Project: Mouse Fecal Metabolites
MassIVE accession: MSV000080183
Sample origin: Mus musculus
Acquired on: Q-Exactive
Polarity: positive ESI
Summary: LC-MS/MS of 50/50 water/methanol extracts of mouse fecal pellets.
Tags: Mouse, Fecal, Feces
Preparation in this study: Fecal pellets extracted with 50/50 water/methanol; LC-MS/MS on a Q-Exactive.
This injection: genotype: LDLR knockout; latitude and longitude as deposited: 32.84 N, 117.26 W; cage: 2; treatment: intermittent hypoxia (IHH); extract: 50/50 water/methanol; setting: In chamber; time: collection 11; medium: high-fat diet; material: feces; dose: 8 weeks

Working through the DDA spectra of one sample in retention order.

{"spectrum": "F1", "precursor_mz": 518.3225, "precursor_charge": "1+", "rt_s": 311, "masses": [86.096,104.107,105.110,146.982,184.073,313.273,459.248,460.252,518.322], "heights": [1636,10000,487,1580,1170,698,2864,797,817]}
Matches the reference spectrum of LPC 16:0: C24H50NO7P, ion [M+Na]+. The spectrum gives chain length, not branching or attachment site.
Annotated peaks: m/z 518.322 C24H50NNaO7P+ (precursor); m/z 459.248 C21H41NaO7P+ (C3H9N lost); m/z 313.273 C19H37O3+; m/z 146.982 C2H5NaO4P+; m/z 104.107 C5H14NO+; m/z 86.096 C5H12N+

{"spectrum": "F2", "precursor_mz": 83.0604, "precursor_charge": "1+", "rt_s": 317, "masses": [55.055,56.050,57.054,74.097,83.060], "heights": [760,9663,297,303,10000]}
Ion formula C4H7N2+; adduct and structure open. May be an in-source fragment.
Annotated peaks: m/z 83.060 C4H7N2+ (precursor); m/z 56.050 C3H6N+ (HCN lost)

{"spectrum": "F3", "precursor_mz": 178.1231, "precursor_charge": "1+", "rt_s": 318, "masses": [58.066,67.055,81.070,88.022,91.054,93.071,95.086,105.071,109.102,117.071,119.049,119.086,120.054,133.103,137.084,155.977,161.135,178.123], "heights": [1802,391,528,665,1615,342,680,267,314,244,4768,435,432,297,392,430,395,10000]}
Ion formula C11H16NO+; adduct and structure open.
Annotated peaks: m/z 178.123 C11H16NO+ (precursor); m/z 119.086 C9H11+ (C2H5NO lost); m/z 119.049 C8H7O+ (C3H9N lost); m/z 105.071 C8H9+ (C3H7NO lost); m/z 95.086 C7H11+ (C4H5NO lost); m/z 93.071 C7H9+ (C4H7NO lost); m/z 91.054 C7H7+ (C4H9NO lost); m/z 81.070 C6H9+ (C5H7NO lost); m/z 67.055 C5H7+; m/z 58.066 C3H8N+
Ranked candidates for C11H16NO [M]+: (3-formylphenyl)methyl-trimethylazanium, C[N+](C)(C)Cc1cccc(C=O)c1, p=0.27; (2-formylphenyl)methyl-trimethylazanium, C[N+](C)(C)Cc1ccccc1C=O, p=0.27; trimethyl(phenacyl)azanium, C[N+](C)(C)CC(=O)c1ccccc1, p=0.16; (4-formylphenyl)methyl-trimethylazanium, C[N+](C)(C)Cc1ccc(C=O)cc1, p=0.04; not listed, p=0.26

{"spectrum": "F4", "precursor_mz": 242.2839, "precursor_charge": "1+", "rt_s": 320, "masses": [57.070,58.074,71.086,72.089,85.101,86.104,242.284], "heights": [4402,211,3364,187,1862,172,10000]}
Ion formula C16H36N+; adduct and structure open. Class: Organonitrogen compounds.
Annotated peaks: m/z 242.284 C16H36N+ (precursor); m/z 85.101 C6H13+; m/z 71.086 C5H11+; m/z 57.070 C4H9+

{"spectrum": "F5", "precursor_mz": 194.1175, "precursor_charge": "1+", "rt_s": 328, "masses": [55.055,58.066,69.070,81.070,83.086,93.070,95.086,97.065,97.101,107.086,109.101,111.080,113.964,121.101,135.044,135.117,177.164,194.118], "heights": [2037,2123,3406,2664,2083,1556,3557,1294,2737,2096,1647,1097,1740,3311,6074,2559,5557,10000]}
Ion formula C11H16NO2+; adduct and structure open.
Annotated peaks: m/z 194.118 C11H16NO2+ (precursor); m/z 135.117 C10H15+ (CHNO2 lost); m/z 135.044 C8H7O2+ (C3H9N lost); m/z 121.101 C9H13+ (C2H3NO2 lost); m/z 111.080 C7H11O+ (C4H5NO lost); m/z 109.101 C8H13+ (C3H3NO2 lost); m/z 107.086 C8H11+ (C3H5NO2 lost); m/z 97.101 C7H13+ (C4H3NO2 lost); m/z 97.065 C6H9O+ (C5H7NO lost); m/z 95.086 C7H11+ (C4H5NO2 lost); m/z 93.070 C7H9+; m/z 83.086 C6H11+; m/z 81.070 C6H9+; m/z 69.070 C5H9+; m/z 58.066 C3H8N+; m/z 55.055 C4H7+
